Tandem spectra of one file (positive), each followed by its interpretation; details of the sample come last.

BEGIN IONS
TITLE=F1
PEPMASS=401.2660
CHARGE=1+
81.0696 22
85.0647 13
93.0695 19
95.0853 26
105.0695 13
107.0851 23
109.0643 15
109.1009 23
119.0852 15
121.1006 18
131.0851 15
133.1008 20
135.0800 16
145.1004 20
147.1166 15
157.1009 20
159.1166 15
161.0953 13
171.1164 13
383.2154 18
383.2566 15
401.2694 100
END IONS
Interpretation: Fragments: 107.0851 C8H11+, 95.0853 C7H11+. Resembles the [M+H]+ spectrum of a known compound (CC1(C(=O)O)CCC2(C)CCC3(C)C(=C2C1)CC(=O)C1C2(C)CCC(=O)C(C)(C)C2CCC13C, m/z 469.3312); the precursor differs by -C5H8. 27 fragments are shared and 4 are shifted. Likely C25H36O4, observed as [M+H]+. The scaffold is a hypothesis. Eluted at 609 s.

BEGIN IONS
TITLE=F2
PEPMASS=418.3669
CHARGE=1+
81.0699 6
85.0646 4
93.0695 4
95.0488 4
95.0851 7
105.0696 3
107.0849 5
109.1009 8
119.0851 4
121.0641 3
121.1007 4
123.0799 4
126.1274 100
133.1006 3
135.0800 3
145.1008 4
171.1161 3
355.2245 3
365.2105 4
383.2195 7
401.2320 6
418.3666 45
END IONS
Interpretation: Main product ions: 126.1274 C8H16N+, 109.1009 C8H13+, 95.0851 C7H11+, 81.0699 C6H9+. Ion formula C27H48NO2+; adduct and structure open. Confidence 1.00. Eluted at 585 s.

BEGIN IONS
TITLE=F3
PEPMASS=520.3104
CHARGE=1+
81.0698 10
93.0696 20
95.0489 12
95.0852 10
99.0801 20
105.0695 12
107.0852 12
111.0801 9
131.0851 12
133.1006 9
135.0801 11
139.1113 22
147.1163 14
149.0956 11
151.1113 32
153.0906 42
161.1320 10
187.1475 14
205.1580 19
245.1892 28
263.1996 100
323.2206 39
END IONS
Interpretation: Assigned ions: 263.1996 C17H27O2+, 153.0906 C9H13O2+. Likely formula C25H42O10 ([M+NH4]+, ion C25H46NO10+). Confidence 0.95. Eluted at 583 s.

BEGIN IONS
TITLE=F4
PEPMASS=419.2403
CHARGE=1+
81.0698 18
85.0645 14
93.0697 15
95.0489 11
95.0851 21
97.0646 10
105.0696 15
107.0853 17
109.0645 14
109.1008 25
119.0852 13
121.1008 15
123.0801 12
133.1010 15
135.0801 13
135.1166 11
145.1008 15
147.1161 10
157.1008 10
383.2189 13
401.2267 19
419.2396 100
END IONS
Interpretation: Assigned ions: 109.1008 C8H13+, 95.0851 C7H11+. Ion formula C24H35O6+; adduct and structure open. Confidence 0.99. Eluted at 560 s.

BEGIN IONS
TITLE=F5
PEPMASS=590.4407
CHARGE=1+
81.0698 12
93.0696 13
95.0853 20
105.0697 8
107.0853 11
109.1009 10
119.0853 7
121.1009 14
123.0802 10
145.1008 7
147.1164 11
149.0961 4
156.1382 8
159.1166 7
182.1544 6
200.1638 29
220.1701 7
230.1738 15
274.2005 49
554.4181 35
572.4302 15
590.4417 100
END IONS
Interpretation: Peaks explained: 554.4181 C35H56NO4+, 274.2005 C14H28NO4+, 200.1638 C11H22NO2+, 95.0853 C7H11+. Ion formula C35H60NO6+; adduct and structure open. Confidence 0.97. Eluted at 511 s.

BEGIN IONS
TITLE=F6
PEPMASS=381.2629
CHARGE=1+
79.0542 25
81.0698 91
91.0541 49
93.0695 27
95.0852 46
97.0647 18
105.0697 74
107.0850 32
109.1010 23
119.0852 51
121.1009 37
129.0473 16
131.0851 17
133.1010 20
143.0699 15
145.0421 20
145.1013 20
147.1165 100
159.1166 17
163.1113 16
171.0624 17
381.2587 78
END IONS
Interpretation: Fragment formulas: 147.1165 C11H15+, 119.0852 C9H11+, 105.0697 C8H9+, 95.0852 C7H11+, 91.0541 C7H7+, 81.0698 C6H9+. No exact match. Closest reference: 5-[5-(acetyloxymethyl)-1,2,4a-trimethyl-7-oxo-3,4,8,8a-tetrahydro-2H-naphthalen-1-yl]-3-methylpentanoic acid, CC(=O)OCC1=CC(=O)CC2C1(C)CCC(C)C2(C)CCC(C)CC(=O)O ([M+H]+ 379.2479), shifted by +2.0157 (+H2). 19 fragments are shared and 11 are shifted. That gives C22H36O5 ([M+H]+). Treat the relationship as a lead only. Eluted at 579 s.

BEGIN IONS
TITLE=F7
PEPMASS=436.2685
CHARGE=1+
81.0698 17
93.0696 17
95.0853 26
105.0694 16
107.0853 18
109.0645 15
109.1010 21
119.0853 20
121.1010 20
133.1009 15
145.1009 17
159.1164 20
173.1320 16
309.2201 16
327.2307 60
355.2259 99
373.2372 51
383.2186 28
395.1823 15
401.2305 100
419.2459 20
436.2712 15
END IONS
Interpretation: Assigned ions: 401.2305 C24H33O5+, 355.2259 C23H31O3+, 327.2307 C22H31O2+. Likely formula C24H34O6 ([M+NH4]+, ion C24H38NO6+). Confidence 0.98. Eluted at 568 s.
Candidates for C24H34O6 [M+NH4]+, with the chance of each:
16% CC(C)C1=CC23CCC4C(C)(C(=O)O)CCCC4(C)C2CC1C(C(=O)O)C3C(=O)O
4% CC(C)C1=CC23CCC4C(C)(C(=O)O)CCCC4(C)C2CC1C(OC=O)C3C(=O)O
80% other

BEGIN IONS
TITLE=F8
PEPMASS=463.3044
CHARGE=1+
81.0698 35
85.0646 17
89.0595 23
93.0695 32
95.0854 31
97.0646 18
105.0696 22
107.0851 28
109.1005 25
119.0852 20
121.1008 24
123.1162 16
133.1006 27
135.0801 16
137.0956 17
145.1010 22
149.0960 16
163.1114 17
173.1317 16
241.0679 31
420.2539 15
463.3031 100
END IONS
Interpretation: Assigned ions: 93.0695 C7H9+, 81.0698 C6H9+. Tentative composition C27H43O6+. Confidence 0.83. Eluted at 617 s.

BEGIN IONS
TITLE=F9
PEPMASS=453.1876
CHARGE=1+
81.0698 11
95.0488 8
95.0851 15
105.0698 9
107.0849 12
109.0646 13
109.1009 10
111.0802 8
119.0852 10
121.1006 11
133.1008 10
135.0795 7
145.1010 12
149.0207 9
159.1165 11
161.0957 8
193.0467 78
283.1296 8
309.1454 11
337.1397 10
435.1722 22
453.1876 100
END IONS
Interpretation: Peaks explained: 193.0467 C8H10NaO4+, 95.0851 C7H11+. Likely formula C24H30O7 ([M+Na]+, ion C24H30NaO7+). Confidence 0.98. Eluted at 555 s.

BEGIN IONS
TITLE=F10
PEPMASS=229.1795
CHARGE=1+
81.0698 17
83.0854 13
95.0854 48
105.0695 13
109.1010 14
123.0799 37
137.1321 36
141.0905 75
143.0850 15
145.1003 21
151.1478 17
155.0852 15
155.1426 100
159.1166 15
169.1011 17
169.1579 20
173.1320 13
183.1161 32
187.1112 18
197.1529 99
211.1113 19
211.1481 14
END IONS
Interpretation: Fragment formulas: 197.1529 C12H21O2+, 155.1426 C10H19O+, 141.0905 C8H13O2+, 137.1321 C10H17+, 123.0799 C8H11O+, 95.0854 C7H11+. Likely formula C13H24O3 ([M+H]+, ion C13H25O3+). Confidence 0.94. Eluted at 575 s.

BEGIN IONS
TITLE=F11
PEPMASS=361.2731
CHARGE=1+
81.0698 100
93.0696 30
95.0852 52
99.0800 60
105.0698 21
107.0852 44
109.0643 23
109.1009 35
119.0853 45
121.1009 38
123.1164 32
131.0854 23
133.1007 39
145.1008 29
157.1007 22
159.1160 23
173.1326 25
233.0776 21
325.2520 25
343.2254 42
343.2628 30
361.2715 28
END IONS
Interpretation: Peaks explained: 119.0853 C9H11+, 109.1009 C8H13+, 107.0852 C8H11+, 99.0800 C6H11O+, 95.0852 C7H11+, 81.0698 C6H9+. Ion formula C23H37O3+; adduct and structure open. Confidence 1.00. Eluted at 609 s.

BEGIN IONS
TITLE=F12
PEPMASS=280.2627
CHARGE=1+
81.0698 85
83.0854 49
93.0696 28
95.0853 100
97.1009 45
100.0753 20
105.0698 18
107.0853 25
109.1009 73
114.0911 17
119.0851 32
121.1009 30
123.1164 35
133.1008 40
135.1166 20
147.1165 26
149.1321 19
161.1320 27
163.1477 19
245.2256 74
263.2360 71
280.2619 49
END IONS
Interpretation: Fragments: 245.2256 C18H29+, 95.0853 C7H11+, 81.0698 C6H9+. Ion formula C18H34NO+; adduct and structure open. Confidence 0.99. Eluted at 608 s.

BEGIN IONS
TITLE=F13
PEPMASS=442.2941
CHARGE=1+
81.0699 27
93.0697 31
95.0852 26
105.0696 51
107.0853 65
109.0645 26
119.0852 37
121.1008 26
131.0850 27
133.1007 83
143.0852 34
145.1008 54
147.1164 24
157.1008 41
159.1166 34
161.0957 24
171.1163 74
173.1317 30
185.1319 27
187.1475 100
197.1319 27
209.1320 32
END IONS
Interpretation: Peaks explained: 187.1475 C14H19+, 171.1163 C13H15+, 157.1008 C12H13+, 119.0852 C9H11+, 107.0853 C8H11+, 105.0696 C8H9+. Ion formula C27H40NO4+; adduct and structure open. Confidence 0.95. Eluted at 559 s.

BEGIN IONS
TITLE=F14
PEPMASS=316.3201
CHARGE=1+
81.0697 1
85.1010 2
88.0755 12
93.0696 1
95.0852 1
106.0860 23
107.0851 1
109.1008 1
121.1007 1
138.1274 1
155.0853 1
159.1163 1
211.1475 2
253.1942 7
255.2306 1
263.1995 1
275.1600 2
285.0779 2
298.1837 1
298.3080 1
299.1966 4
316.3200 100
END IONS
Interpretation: Assigned ions: 95.0852 C7H11+, 85.1010 C6H13+, 81.0697 C6H9+. Ion formula C19H42NO2+; adduct and structure open. Confidence 1.00. Eluted at 600 s.

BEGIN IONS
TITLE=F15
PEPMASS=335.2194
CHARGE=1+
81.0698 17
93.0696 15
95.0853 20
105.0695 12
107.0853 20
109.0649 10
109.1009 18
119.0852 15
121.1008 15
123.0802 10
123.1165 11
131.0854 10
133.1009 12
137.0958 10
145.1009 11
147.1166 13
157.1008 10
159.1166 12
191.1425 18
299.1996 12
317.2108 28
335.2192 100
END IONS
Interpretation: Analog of 6-Oxocativic acid (CC1=CC(=O)C2C(C)(C)CCCC2(C)C1CCC(C)CC(=O)O); mass difference +13.9793, +O -H2. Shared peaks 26, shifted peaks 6. So [M+H]+ of C20H30O4. The formula is firmer than the structure. Eluted at 599 s.

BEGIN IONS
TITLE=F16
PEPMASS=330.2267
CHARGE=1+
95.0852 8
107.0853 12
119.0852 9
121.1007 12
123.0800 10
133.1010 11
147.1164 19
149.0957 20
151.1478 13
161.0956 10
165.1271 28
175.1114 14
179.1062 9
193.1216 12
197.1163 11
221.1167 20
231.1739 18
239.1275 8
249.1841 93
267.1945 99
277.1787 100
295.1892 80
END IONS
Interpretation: Peaks explained: 277.1787 C17H25O3+, 267.1945 C16H27O3+. Ion formula C17H32NO5+; adduct and structure open. Confidence 1.00. Eluted at 521 s.

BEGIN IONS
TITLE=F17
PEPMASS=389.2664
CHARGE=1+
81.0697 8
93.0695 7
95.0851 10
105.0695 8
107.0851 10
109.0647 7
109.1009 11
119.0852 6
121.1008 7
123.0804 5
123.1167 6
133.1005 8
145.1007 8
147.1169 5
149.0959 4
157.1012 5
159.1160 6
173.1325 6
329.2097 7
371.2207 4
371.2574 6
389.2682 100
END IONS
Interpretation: Main product ions: 109.1009 C8H13+, 107.0851 C8H11+. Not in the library, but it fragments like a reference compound (CC1=CC(=O)C(=O)C(C)CC(CO)C(C)CC2C=C(C)C2CC1) offset by +70.0419 = +C4H6O. 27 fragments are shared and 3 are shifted. Likely C24H36O4, observed as [M+H]+. The scaffold is a hypothesis. Eluted at 614 s.

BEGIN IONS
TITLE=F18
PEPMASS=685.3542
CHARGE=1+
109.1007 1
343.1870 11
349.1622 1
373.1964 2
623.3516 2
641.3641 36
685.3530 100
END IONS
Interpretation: Peaks explained: 641.3641 C35H54NaO9+, 623.3516 C35H52NaO8+, 373.1964 C20H30NaO5+, 343.1870 C19H28NaO4+. Likely formula C36H54O11 ([M+Na]+, ion C36H54NaO11+). Confidence 0.94. Eluted at 617 s.

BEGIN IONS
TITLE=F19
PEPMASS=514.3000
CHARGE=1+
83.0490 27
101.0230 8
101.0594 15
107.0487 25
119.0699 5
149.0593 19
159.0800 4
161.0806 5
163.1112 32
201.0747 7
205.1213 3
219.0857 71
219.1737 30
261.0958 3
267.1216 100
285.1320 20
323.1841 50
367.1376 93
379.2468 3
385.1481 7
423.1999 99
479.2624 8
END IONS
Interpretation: Likely formula C26H40O9 ([M+NH4]+, ion C26H44NO9+). Likely class: Benzene and substituted derivatives. Confidence 0.97. Eluted at 570 s.
Candidates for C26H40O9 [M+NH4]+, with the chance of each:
17% CC(C)(C)c1cc(CCC(=O)OCC(CO)(CO)COC(=O)CCC(=O)O)cc(C(C)(C)C)c1O (in silico)
83% other

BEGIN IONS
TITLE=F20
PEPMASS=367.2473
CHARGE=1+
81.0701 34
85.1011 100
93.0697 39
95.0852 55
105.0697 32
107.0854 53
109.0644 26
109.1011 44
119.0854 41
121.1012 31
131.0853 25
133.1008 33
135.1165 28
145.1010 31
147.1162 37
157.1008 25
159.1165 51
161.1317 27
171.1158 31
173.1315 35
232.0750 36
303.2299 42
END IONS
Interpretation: Fragments: 159.1165 C12H15+, 109.1011 C8H13+, 107.0854 C8H11+, 95.0852 C7H11+. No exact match. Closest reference: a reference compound, CC1CCC2(CO)C(C(=O)O)=CCCC2C1(C)CCC(CO)CCO ([M+H-H2O]+ 337.2373), shifted by +30.0106 (+CH2O). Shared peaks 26, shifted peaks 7. That gives C21H35O5+. The formula is firmer than the structure. Eluted at 578 s.

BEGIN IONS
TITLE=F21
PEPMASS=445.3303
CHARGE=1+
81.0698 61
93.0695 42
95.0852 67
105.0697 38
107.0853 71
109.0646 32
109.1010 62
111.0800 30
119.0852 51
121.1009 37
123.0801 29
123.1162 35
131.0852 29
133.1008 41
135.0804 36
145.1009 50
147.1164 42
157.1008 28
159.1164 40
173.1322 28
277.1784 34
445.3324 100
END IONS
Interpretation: Peaks explained: 109.1010 C8H13+, 107.0853 C8H11+, 95.0852 C7H11+, 81.0698 C6H9+. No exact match. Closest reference: Orbifomitellic acid, CC(C)=CCCC(C)C1CCC2(C)C3=C(CCC12C)C1(C)CCC(O)C(C)(C(=O)O)C1CC3=O ([M+H]+ 471.3469), shifted by -26.0157 (-C2H2). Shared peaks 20, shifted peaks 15. Formula C28H44O4, [M+H]+. The formula is firmer than the structure. Eluted at 588 s.

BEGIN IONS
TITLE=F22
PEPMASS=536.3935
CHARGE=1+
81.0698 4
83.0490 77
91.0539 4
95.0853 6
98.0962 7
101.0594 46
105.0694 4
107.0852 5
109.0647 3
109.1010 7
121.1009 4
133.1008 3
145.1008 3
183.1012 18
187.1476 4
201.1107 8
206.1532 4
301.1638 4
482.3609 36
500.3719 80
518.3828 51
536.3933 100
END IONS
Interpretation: Main product ions: 500.3719 C31H50NO4+, 83.0490 C5H7O+. Likely formula C31H53NO6 ([M+H]+, ion C31H54NO6+). Confidence 0.83. Eluted at 582 s.

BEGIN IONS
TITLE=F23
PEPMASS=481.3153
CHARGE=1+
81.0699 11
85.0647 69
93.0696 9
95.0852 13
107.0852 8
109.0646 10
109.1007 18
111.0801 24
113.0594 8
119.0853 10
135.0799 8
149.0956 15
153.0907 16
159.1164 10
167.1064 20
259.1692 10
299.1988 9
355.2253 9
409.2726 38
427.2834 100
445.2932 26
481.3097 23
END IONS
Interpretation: Fragment formulas: 427.2834 C27H39O4+, 85.0647 C5H9O+. Ion formula C27H45O7+; adduct and structure open. Confidence 1.00. Eluted at 577 s.

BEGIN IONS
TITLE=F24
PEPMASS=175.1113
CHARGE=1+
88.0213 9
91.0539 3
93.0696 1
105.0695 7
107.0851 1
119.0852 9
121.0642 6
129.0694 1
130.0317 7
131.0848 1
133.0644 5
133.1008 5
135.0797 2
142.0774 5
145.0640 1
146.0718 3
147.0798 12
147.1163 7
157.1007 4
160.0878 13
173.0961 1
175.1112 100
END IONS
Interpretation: Main product ions: 147.1163 C11H15+, 147.0798 C10H11O+, 133.0644 C9H9O+, 121.0642 C8H9O+, 119.0852 C9H11+, 105.0695 C8H9+. Ion formula C12H15O+; adduct and structure open. Confidence 1.00. Eluted at 621 s.

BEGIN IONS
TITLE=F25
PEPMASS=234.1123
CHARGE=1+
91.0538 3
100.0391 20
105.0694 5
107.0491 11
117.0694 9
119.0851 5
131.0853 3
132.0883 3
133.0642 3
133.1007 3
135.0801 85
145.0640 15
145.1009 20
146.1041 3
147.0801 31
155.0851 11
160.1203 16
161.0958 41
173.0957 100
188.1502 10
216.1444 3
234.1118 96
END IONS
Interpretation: Ion formula C13H16NO3+; adduct and structure open. Likely class: Phenol ethers. Confidence 1.00. Eluted at 485 s.
